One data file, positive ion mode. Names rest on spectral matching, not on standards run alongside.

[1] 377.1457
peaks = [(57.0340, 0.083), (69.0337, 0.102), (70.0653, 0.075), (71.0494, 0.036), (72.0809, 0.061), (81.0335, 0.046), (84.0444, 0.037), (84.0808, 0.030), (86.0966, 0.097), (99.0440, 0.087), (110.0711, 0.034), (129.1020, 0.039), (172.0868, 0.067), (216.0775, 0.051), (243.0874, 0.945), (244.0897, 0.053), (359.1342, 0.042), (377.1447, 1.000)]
Level 2: Riboflavin | C17H20N4O6 | [M+H]+ | Cc1cc2nc3c(O)nc(=O)nc-3n(CC(O)C(O)C(O)CO)c2cc1C Stereochemistry is not determined. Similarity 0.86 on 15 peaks. Retention time: 109 s.
Peak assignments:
- 57.0340 C3H5O+
- 69.0337 C4H5O+
- 71.0494 C4H7O+
- 81.0335 C5H5O+
- 99.0440 C5H7O2+
- 172.0868 C10H10N3+
- 216.0775 C11H10N3O2+
- 243.0874 C12H11N4O2+
- 359.1342 C17H19N4O5+
- 377.1447 C17H21N4O6+ precursor

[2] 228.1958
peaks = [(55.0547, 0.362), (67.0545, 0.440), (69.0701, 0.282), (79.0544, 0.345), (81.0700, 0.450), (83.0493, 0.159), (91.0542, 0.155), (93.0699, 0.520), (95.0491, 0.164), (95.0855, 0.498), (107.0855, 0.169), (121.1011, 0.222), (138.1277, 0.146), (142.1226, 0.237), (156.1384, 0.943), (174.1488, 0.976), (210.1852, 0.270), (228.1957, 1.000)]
Composition C13H26NO2+; not identified further. Retention time: 113 s.
Peak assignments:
- 55.0547 C4H7+
- 67.0545 C5H7+
- 69.0701 C5H9+
- 79.0544 C6H7+
- 81.0700 C6H9+
- 83.0493 C5H7O+
- 91.0542 C7H7+
- 93.0699 C7H9+
- 95.0491 C6H7O+
- 95.0855 C7H11+
- 107.0855 C8H11+
- 121.1011 C9H13+
- 138.1277 C9H16N+
- 142.1226 C8H16NO+
- 156.1384 C9H18NO+
- 174.1488 C9H20NO2+
- 210.1852 C13H24NO+
- 228.1957 C13H26NO2+ precursor

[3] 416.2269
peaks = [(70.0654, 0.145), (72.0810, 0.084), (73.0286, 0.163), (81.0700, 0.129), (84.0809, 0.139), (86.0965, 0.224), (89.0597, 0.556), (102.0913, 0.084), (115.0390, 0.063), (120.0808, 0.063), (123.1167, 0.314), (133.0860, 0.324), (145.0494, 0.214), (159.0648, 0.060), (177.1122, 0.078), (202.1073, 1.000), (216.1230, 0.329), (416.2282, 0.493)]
C20H34NO8+; most likely C20H33NO8 as [M+H]+. No structure assigned. Retention time: 115 s.
Peak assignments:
- 70.0654 C4H8N+
- 72.0810 C4H10N+
- 73.0286 C3H5O2+
- 81.0700 C6H9+
- 84.0809 C5H10N+
- 86.0965 C5H12N+
- 89.0597 C4H9O2+
- 102.0913 C5H12NO+
- 115.0390 C5H7O3+
- 120.0808 C8H10N+
- 123.1167 C9H15+
- 133.0860 C6H13O3+
- 145.0494 C6H9O4+
- 159.0648 C7H11O4+
- 177.1122 C8H17O4+
- 202.1073 C9H16NO4+
- 216.1230 C10H18NO4+
- 416.2282 C20H34NO8+ precursor

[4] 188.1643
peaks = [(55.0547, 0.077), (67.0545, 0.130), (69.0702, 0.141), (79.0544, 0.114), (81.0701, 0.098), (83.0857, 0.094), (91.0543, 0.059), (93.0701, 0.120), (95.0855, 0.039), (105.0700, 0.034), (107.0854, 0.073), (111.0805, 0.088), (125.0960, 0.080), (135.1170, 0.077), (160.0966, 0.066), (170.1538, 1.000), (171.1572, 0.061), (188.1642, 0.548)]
Composition C10H22NO2+; not identified further. Retention time: 116 s.
Peak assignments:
- 55.0547 C4H7+
- 67.0545 C5H7+
- 69.0702 C5H9+
- 79.0544 C6H7+
- 81.0701 C6H9+
- 83.0857 C6H11+
- 91.0543 C7H7+
- 93.0701 C7H9+
- 107.0854 C8H11+
- 111.0805 C7H11O+
- 125.0960 C8H13O+
- 135.1170 C10H15+
- 170.1538 C10H20NO+
- 188.1642 C10H22NO2+ precursor

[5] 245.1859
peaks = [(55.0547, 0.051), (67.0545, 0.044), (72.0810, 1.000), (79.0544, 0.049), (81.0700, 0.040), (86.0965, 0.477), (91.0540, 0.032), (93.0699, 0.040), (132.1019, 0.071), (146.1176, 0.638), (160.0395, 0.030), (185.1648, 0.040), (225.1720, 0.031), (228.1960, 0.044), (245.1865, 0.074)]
C12H25N2O3+; most likely C12H24N2O3 as [M+H]+. No structure assigned. Likely class: Carboxylic acids and derivatives. Retention time: 119 s.
Peak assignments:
- 55.0547 C4H7+
- 67.0545 C5H7+
- 72.0810 C4H10N+
- 79.0544 C6H7+
- 81.0700 C6H9+
- 86.0965 C5H12N+
- 132.1019 C6H14NO2+
- 146.1176 C7H16NO2+
- 245.1865 C12H25N2O3+ precursor

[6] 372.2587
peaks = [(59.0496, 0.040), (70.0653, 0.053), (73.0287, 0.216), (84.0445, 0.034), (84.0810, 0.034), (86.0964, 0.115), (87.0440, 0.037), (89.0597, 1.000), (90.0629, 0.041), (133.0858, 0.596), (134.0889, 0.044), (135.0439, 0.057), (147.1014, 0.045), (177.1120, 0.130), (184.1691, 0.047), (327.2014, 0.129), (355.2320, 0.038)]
C16H38NO8+; most likely C16H34O8 as [M+NH4]+. No structure assigned. Likely class: Organooxygen compounds. Retention time: 122 s.
Peak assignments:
- 59.0496 C3H7O+
- 73.0287 C3H5O2+
- 89.0597 C4H9O2+
- 133.0858 C6H13O3+
- 135.0439 C8H7O2+
- 147.1014 C7H15O3+
- 177.1120 C8H17O4+
- 184.1691 C11H22NO+
- 327.2014 C14H31O8+
Chance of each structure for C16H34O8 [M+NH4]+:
- COCCOCCOCCOCCOCCOCCOCCOC, p=0.08
- CC(O)COC(C)COCCOCCOCCOCCOCCO (in silico), p=0.06
- OCCCOCCOCCOCCOCCOCCOCCCO, p=0.04
- something else, p=0.82

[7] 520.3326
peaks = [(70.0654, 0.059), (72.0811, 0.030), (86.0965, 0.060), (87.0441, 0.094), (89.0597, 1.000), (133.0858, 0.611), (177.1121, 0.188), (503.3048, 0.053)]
Composition C22H50NO12+; not identified further. Likely class: Organooxygen compounds. Retention time: 122 s.
Peak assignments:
- 87.0441 C4H7O2+
- 89.0597 C4H9O2+
- 133.0858 C6H13O3+
- 177.1121 C8H17O4+
- 503.3048 C22H47O12+

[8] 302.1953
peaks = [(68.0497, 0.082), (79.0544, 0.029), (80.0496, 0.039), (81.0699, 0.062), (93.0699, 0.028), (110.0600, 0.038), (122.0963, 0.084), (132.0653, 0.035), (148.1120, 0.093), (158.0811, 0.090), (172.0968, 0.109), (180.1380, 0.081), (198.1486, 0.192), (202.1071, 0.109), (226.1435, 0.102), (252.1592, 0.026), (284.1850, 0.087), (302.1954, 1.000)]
C15H28NO5+; most likely C15H27NO5 as [M+H]+. No structure assigned. Retention time: 123 s.
Peak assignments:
- 68.0497 C4H6N+
- 79.0544 C6H7+
- 80.0496 C5H6N+
- 81.0699 C6H9+
- 93.0699 C7H9+
- 110.0600 C6H8NO+
- 122.0963 C8H12N+
- 132.0653 C5H10NO3+
- 148.1120 C10H14N+
- 158.0811 C7H12NO3+
- 172.0968 C8H14NO3+
- 180.1380 C11H18NO+
- 198.1486 C11H20NO2+
- 202.1071 C9H16NO4+
- 226.1435 C12H20NO3+
- 252.1592 C14H22NO3+
- 284.1850 C15H26NO4+
- 302.1954 C15H28NO5+ precursor

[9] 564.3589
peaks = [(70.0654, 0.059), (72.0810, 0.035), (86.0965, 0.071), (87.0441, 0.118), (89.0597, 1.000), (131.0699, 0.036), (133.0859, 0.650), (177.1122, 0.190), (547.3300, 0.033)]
Composition C24H54NO13+; not identified further. Likely class: Organooxygen compounds. Retention time: 126 s.
Peak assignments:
- 87.0441 C4H7O2+
- 89.0597 C4H9O2+
- 133.0859 C6H13O3+
- 177.1122 C8H17O4+

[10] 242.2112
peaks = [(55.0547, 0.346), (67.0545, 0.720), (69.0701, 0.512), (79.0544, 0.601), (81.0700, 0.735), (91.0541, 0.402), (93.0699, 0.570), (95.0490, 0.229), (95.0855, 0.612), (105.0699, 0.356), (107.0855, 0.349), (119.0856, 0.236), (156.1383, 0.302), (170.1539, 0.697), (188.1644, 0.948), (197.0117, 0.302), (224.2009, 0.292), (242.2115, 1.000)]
Composition C14H28NO2+; not identified further. Retention time: 128 s.
Peak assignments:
- 55.0547 C4H7+
- 67.0545 C5H7+
- 69.0701 C5H9+
- 79.0544 C6H7+
- 81.0700 C6H9+
- 91.0541 C7H7+
- 93.0699 C7H9+
- 95.0490 C6H7O+
- 95.0855 C7H11+
- 105.0699 C8H9+
- 107.0855 C8H11+
- 119.0856 C9H11+
- 156.1383 C9H18NO+
- 170.1539 C10H20NO+
- 188.1644 C10H22NO2+
- 224.2009 C14H26NO+
- 242.2115 C14H28NO2+ precursor

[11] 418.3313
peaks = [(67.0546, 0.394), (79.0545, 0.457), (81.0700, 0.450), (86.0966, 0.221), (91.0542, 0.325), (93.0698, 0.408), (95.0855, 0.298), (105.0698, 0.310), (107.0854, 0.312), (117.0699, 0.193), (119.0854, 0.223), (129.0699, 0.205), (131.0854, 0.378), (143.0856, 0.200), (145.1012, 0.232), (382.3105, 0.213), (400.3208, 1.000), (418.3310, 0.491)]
Composition C26H44NO3+; not identified further. Retention time: 128 s.
Peak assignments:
- 67.0546 C5H7+
- 79.0545 C6H7+
- 81.0700 C6H9+
- 86.0966 C5H12N+
- 91.0542 C7H7+
- 93.0698 C7H9+
- 95.0855 C7H11+
- 105.0698 C8H9+
- 107.0854 C8H11+
- 117.0699 C9H9+
- 119.0854 C9H11+
- 129.0699 C10H9+
- 131.0854 C10H11+
- 143.0856 C11H11+
- 145.1012 C11H13+
- 382.3105 C26H40NO+
- 400.3208 C26H42NO2+
- 418.3310 C26H44NO3+ precursor

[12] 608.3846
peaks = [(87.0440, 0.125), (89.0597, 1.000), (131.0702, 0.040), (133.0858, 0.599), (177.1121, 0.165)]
[M+NH4]+ of C26H54O14. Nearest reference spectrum HO-PEG13-OH, OCCOCCOCCOCCOCCOCCOCCOCCOCCOCCOCCOCCOCCO; the fit is partial, so an isomer is as likely. Retention time: 129 s.
Peak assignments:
- 87.0440 C4H7O2+
- 89.0597 C4H9O2+
- 133.0858 C6H13O3+
- 177.1121 C8H17O4+

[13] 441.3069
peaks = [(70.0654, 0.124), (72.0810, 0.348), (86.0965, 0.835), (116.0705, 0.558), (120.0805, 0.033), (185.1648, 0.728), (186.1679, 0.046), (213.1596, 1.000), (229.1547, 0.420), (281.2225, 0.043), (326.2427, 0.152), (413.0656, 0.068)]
C22H41N4O5+; most likely C22H40N4O5 as [M+H]+. No structure assigned. Retention time: 134 s.
Peak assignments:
- 70.0654 C4H8N+
- 72.0810 C4H10N+
- 86.0965 C5H12N+
- 116.0705 C5H10NO2+
- 185.1648 C10H21N2O+
- 213.1596 C11H21N2O2+
- 229.1547 C11H21N2O3+
- 281.2225 C16H29N2O2+
- 326.2427 C17H32N3O3+

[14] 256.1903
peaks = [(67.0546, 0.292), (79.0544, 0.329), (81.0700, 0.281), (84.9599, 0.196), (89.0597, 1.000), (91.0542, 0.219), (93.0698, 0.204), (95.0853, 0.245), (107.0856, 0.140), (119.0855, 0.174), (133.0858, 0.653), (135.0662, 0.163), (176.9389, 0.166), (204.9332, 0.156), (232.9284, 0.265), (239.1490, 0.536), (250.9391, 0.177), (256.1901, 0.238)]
Composition C14H26NO3+; not identified further. Retention time: 139 s.
Peak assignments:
- 67.0546 C5H7+
- 79.0544 C6H7+
- 81.0700 C6H9+
- 91.0542 C7H7+
- 93.0698 C7H9+
- 95.0853 C7H11+
- 107.0856 C8H11+
- 119.0855 C9H11+
- 256.1901 C14H26NO3+ precursor

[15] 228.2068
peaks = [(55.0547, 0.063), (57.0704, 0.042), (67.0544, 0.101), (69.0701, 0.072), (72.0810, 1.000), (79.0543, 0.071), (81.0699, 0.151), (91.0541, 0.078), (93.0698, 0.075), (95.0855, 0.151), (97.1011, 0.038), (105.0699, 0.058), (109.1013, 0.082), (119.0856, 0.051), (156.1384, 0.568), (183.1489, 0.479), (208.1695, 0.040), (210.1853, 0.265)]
Composition C12H26N3O+; not identified further. Retention time: 151 s.
Peak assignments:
- 55.0547 C4H7+
- 57.0704 C4H9+
- 67.0544 C5H7+
- 69.0701 C5H9+
- 72.0810 C4H10N+
- 79.0543 C6H7+
- 81.0699 C6H9+
- 91.0541 C7H7+
- 93.0698 C7H9+
- 95.0855 C7H11+
- 105.0699 C8H9+
- 109.1013 C8H13+
- 119.0856 C9H11+
- 156.1384 C9H18NO+
- 183.1489 C10H19N2O+

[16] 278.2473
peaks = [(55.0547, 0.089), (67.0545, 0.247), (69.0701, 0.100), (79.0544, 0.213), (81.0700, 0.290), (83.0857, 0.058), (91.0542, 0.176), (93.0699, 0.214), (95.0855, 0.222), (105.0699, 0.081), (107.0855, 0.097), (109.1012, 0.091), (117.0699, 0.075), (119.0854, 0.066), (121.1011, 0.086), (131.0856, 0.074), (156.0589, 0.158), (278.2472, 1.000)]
Composition C18H32NO+; not identified further. Retention time: 154 s.
Peak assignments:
- 55.0547 C4H7+
- 67.0545 C5H7+
- 69.0701 C5H9+
- 79.0544 C6H7+
- 81.0700 C6H9+
- 83.0857 C6H11+
- 91.0542 C7H7+
- 93.0699 C7H9+
- 95.0855 C7H11+
- 105.0699 C8H9+
- 107.0855 C8H11+
- 109.1012 C8H13+
- 117.0699 C9H9+
- 119.0854 C9H11+
- 121.1011 C9H13+
- 131.0856 C10H11+
- 278.2472 C18H32NO+ precursor

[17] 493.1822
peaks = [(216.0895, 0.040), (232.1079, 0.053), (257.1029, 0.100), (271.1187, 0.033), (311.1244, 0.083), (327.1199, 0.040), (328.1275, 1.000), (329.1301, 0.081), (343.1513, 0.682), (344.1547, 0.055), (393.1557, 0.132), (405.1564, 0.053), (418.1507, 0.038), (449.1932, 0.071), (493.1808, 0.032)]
Unknown. Retention time: 157 s.

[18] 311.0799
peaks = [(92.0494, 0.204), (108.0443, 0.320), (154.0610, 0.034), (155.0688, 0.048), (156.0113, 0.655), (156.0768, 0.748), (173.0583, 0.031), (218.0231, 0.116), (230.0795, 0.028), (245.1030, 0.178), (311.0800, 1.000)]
Level 2: Sulfadimethoxine | C12H14N4O4S | [M+H]+ | O=S(=O)(Nc1cc(OC)nc(OC)n1)c1ccc(N)cc1 Alternative with the same formula: Sulfadoxine (COc1ncnc(NS(=O)(=O)c2ccc(N)cc2)c1OC). Retention time: 157 s.
Peak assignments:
- 92.0494 C6H6N+
- 108.0443 C6H6NO+
- 154.0610 C6H8N3O2+
- 156.0113 C6H6NO2S+
- 156.0768 C6H10N3O2+
- 218.0231 C6H8N3O4S+
- 245.1030 C12H13N4O2+
- 311.0800 C12H15N4O4S+ precursor

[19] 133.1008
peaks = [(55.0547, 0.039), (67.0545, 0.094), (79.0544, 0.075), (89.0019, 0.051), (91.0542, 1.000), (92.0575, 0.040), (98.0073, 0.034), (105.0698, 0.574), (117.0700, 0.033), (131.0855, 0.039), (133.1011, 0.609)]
Composition C10H13+; not identified further. Retention time: 178 s.
Peak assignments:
- 67.0545 C5H7+
- 79.0544 C6H7+
- 91.0542 C7H7+
- 105.0698 C8H9+
- 133.1011 C10H13+ precursor

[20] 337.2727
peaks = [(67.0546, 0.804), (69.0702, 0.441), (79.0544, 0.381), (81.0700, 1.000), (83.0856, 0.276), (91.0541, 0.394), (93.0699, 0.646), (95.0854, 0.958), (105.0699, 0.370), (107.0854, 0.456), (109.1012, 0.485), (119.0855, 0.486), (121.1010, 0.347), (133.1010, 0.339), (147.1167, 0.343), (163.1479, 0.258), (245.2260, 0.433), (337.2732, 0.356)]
Composition C21H37O3+; not identified further. Retention time: 182 s.
Peak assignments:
- 67.0546 C5H7+
- 69.0702 C5H9+
- 79.0544 C6H7+
- 81.0700 C6H9+
- 83.0856 C6H11+
- 91.0541 C7H7+
- 93.0699 C7H9+
- 95.0854 C7H11+
- 105.0699 C8H9+
- 107.0854 C8H11+
- 109.1012 C8H13+
- 119.0855 C9H11+
- 121.1010 C9H13+
- 133.1010 C10H13+
- 147.1167 C11H15+
- 163.1479 C12H19+
- 245.2260 C18H29+
- 337.2732 C21H37O3+ precursor

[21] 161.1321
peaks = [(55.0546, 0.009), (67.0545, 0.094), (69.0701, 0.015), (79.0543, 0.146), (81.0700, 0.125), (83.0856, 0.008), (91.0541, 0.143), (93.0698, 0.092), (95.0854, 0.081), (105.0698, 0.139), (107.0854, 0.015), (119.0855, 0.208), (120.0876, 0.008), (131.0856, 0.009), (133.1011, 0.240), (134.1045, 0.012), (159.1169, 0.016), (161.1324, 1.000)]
Composition C12H17+; not identified further. Retention time: 184 s.
Peak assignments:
- 67.0545 C5H7+
- 69.0701 C5H9+
- 79.0543 C6H7+
- 81.0700 C6H9+
- 91.0541 C7H7+
- 93.0698 C7H9+
- 95.0854 C7H11+
- 105.0698 C8H9+
- 107.0854 C8H11+
- 119.0855 C9H11+
- 133.1011 C10H13+
- 161.1324 C12H17+ precursor

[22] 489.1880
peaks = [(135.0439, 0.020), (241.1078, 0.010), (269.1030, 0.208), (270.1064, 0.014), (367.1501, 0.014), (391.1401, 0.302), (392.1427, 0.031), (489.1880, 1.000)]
Unassigned. Retention time: 187 s.

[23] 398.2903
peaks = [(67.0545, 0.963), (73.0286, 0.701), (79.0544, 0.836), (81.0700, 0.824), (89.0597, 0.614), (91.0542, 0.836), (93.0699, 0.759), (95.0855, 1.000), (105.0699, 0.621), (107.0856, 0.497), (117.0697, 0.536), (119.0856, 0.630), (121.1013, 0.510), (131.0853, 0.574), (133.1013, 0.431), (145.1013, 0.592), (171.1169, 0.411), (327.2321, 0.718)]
C22H40NO5+; most likely C22H36O5 as [M+NH4]+. No structure assigned. Retention time: 198 s.
Peak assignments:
- 67.0545 C5H7+
- 73.0286 C3H5O2+
- 79.0544 C6H7+
- 81.0700 C6H9+
- 91.0542 C7H7+
- 93.0699 C7H9+
- 95.0855 C7H11+
- 105.0699 C8H9+
- 107.0856 C8H11+
- 117.0697 C9H9+
- 119.0856 C9H11+
- 121.1013 C9H13+
- 131.0853 C10H11+
- 133.1013 C10H13+
- 145.1013 C11H13+
- 171.1169 C13H15+
- 327.2321 C22H31O2+

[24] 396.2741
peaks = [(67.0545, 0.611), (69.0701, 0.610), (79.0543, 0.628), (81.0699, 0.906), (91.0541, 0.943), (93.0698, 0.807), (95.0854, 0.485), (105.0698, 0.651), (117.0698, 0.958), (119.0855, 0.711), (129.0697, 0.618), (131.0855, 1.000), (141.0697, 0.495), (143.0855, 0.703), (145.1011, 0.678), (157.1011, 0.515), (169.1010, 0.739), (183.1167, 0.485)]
C22H38NO5+; most likely C22H34O5 as [M+NH4]+. No structure assigned. Retention time: 201 s.
Peak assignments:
- 67.0545 C5H7+
- 69.0701 C5H9+
- 79.0543 C6H7+
- 81.0699 C6H9+
- 91.0541 C7H7+
- 93.0698 C7H9+
- 95.0854 C7H11+
- 105.0698 C8H9+
- 117.0698 C9H9+
- 119.0855 C9H11+
- 129.0697 C10H9+
- 131.0855 C10H11+
- 141.0697 C11H9+
- 143.0855 C11H11+
- 145.1011 C11H13+
- 157.1011 C12H13+
- 169.1010 C13H13+
- 183.1167 C14H15+

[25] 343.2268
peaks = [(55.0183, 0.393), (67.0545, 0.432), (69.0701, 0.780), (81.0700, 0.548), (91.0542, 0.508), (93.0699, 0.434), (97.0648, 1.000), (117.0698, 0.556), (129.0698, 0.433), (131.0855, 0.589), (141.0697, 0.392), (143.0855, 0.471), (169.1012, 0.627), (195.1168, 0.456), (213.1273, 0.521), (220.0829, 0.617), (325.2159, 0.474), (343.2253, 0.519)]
Composition C22H31O3+; not identified further. Retention time: 201 s.
Peak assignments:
- 55.0183 C3H3O+
- 67.0545 C5H7+
- 69.0701 C5H9+
- 81.0700 C6H9+
- 91.0542 C7H7+
- 93.0699 C7H9+
- 97.0648 C6H9O+
- 117.0698 C9H9+
- 129.0698 C10H9+
- 131.0855 C10H11+
- 141.0697 C11H9+
- 143.0855 C11H11+
- 169.1012 C13H13+
- 195.1168 C15H15+
- 213.1273 C15H17O+
- 325.2159 C22H29O2+
- 343.2253 C22H31O3+ precursor

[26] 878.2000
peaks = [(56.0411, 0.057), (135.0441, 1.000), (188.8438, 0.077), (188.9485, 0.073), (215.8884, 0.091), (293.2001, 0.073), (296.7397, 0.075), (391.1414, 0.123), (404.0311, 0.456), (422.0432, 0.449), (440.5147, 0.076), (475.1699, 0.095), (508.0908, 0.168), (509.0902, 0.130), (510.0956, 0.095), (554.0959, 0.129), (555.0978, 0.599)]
No confident match or formula. Retention time: 204 s.

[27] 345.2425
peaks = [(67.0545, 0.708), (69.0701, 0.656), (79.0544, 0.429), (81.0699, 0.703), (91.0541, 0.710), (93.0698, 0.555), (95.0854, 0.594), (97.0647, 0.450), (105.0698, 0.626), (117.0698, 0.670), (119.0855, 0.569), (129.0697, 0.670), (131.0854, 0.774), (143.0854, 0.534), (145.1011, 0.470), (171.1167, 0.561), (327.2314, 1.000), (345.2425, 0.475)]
Composition C22H33O3+; not identified further. Retention time: 206 s.
Peak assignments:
- 67.0545 C5H7+
- 69.0701 C5H9+
- 79.0544 C6H7+
- 81.0699 C6H9+
- 91.0541 C7H7+
- 93.0698 C7H9+
- 95.0854 C7H11+
- 97.0647 C6H9O+
- 105.0698 C8H9+
- 117.0698 C9H9+
- 119.0855 C9H11+
- 129.0697 C10H9+
- 131.0854 C10H11+
- 143.0854 C11H11+
- 145.1011 C11H13+
- 171.1167 C13H15+
- 327.2314 C22H31O2+
- 345.2425 C22H33O3+ precursor

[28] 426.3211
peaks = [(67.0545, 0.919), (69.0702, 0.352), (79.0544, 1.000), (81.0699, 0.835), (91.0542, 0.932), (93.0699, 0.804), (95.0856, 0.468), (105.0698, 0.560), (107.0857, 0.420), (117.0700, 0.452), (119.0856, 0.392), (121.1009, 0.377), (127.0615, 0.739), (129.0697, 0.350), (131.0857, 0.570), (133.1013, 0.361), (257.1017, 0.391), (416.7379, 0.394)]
Composition C24H44NO5+; not identified further. Retention time: 208 s.
Peak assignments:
- 67.0545 C5H7+
- 69.0702 C5H9+
- 79.0544 C6H7+
- 81.0699 C6H9+
- 91.0542 C7H7+
- 93.0699 C7H9+
- 95.0856 C7H11+
- 105.0698 C8H9+
- 107.0857 C8H11+
- 117.0700 C9H9+
- 119.0856 C9H11+
- 121.1009 C9H13+
- 129.0697 C10H9+
- 131.0857 C10H11+
- 133.1013 C10H13+

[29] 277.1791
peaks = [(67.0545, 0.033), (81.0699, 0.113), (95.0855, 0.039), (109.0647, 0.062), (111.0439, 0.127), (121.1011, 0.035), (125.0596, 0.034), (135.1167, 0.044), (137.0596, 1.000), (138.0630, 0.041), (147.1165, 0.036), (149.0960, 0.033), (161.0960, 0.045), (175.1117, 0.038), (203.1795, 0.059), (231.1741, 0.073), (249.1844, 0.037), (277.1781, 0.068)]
Composition C17H25O3+; not identified further. Retention time: 210 s.
Peak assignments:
- 81.0699 C6H9+
- 109.0647 C7H9O+
- 111.0439 C6H7O2+
- 135.1167 C10H15+
- 137.0596 C8H9O2+
- 161.0960 C11H13O+
- 203.1795 C15H23+
- 231.1741 C16H23O+
- 277.1781 C17H25O3+ precursor

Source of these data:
Source given for the study: environmental samples
Acquired on: Q Exactive
Preparation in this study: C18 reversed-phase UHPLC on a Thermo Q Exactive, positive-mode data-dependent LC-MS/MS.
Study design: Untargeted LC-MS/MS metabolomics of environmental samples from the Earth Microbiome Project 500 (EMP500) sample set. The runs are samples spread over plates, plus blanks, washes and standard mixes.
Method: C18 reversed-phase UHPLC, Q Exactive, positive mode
Title: EMP 500 Metabolomics
